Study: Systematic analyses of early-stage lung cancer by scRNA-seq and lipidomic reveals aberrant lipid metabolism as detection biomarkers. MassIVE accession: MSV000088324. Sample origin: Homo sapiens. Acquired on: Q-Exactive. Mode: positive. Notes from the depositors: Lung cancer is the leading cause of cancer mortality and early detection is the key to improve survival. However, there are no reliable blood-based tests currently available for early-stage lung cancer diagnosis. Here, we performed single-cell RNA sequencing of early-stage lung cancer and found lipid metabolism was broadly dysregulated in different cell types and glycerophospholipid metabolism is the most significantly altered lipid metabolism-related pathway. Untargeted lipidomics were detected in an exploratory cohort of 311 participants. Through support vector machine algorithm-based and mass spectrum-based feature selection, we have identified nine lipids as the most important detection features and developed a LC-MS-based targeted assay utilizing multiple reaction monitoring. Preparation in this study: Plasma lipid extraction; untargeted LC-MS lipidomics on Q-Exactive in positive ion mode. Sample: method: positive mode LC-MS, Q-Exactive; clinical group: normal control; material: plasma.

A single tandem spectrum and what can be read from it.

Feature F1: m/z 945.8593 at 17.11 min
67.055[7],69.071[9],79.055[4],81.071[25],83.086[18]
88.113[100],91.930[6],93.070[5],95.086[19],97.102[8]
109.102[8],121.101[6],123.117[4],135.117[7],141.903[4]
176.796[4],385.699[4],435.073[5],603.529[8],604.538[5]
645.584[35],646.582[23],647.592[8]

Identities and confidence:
F1 (945.8593): Ion formula C59H113N2O6+; adduct and structure open. This ion alone may not settle the call.
Peaks: 67.055 C5H7+; 69.071 C5H9+; 81.071 C6H9+; 83.086 C6H11+; 88.113 C5H14N+; 93.070 C7H9+; 95.086 C7H11+; 97.102 C7H13+; 109.102 C8H13+; 121.101 C9H13+; 123.117 C9H15+; 135.117 C10H15+; 603.529 C34H71N2O6+; 604.538 C38H70NO4+; 646.582 C41H76NO4+; 647.592 C37H79N2O6+
